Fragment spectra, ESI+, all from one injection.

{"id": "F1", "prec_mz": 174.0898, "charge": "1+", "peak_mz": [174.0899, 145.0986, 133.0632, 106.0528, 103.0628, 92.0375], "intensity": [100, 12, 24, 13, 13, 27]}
No confident match or formula. tR 7.6 min.

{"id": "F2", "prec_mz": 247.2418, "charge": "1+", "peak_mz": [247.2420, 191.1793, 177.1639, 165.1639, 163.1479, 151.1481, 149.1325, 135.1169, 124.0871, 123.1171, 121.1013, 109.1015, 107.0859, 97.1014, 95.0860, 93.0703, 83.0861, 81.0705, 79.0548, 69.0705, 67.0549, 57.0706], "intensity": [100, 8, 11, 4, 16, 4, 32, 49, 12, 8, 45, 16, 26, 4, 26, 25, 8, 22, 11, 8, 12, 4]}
Composition C18H31+; not identified further. tR 7.7 min.
Peak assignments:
  m/z 57.0706 C4H9+
  m/z 67.0549 C5H7+
  m/z 69.0705 C5H9+
  m/z 79.0548 C6H7+
  m/z 81.0705 C6H9+
  m/z 83.0861 C6H11+
  m/z 93.0703 C7H9+
  m/z 95.0860 C7H11+
  m/z 97.1014 C7H13+
  m/z 107.0859 C8H11+
  m/z 109.1015 C8H13+
  m/z 121.1013 C9H13+
  m/z 123.1171 C9H15+
  m/z 135.1169 C10H15+
  m/z 149.1325 C11H17+
  m/z 151.1481 C11H19+
  m/z 163.1479 C12H19+
  m/z 165.1639 C12H21+
  m/z 177.1639 C13H21+
  m/z 191.1793 C14H23+
  m/z 247.2420 C18H31+ (precursor)

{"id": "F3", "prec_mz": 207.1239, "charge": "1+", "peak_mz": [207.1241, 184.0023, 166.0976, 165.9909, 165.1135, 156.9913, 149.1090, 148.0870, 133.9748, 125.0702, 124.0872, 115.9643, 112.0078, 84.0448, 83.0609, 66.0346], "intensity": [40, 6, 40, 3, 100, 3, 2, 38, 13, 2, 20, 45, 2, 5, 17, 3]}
Composition C10H15N4O+; not identified further. tR 7.9 min.
Peak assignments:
  m/z 83.0609 C4H7N2+
  m/z 84.0448 C4H6NO+
  m/z 124.0872 C6H10N3+
  m/z 148.0870 C8H10N3+
  m/z 165.1135 C8H13N4+
  m/z 166.0976 C8H12N3O+
  m/z 207.1241 C10H15N4O+ (precursor)

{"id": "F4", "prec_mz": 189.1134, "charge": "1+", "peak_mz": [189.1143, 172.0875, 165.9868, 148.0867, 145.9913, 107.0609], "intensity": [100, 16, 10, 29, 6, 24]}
Composition C10H13N4+; not identified further. tR 8.2 min.
Peak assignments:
  m/z 107.0609 C6H7N2+
  m/z 148.0867 C8H10N3+
  m/z 172.0875 C10H10N3+
  m/z 189.1143 C10H13N4+ (precursor)

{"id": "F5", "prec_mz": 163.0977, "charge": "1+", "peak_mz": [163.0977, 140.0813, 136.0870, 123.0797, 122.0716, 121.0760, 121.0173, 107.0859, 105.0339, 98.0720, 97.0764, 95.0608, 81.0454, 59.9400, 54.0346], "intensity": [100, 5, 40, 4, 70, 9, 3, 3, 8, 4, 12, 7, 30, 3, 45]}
Composition C8H11N4+; not identified further. tR 8.5 min.
Peak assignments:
  m/z 54.0346 C3H4N+
  m/z 81.0454 C4H5N2+
  m/z 95.0608 C5H7N2+
  m/z 97.0764 C5H9N2+
  m/z 98.0720 C4H8N3+
  m/z 121.0760 C7H9N2+
  m/z 122.0716 C6H8N3+
  m/z 136.0870 C7H10N3+
  m/z 163.0977 C8H11N4+ (precursor)

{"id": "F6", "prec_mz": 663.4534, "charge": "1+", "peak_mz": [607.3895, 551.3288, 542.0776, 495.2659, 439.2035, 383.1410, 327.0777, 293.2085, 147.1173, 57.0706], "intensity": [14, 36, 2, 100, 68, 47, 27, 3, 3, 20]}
No confident match or formula. tR 8.5 min.

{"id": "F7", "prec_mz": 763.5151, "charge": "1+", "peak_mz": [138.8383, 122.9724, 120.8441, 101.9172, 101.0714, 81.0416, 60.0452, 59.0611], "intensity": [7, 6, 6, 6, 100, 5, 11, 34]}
No confident match or formula. tR 8.5 min.

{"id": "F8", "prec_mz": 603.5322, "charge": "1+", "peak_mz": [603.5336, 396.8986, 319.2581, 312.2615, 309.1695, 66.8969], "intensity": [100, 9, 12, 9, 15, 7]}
Unknown. tR 9.9 min.

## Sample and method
Species: Homo sapiens
Instrument: Q Exactive
Study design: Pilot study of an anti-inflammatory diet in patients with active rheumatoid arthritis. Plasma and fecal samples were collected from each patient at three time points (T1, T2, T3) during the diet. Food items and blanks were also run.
Material: feces
Time: visit T3
Method: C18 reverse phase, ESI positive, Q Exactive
Extract: methanol-water (1:1)
Treatment: anti-inflammatory diet
Clinical group: rheumatoid arthritis
Study: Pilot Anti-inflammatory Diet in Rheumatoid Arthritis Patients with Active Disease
Keywords: rheumatoid arthritis, diet
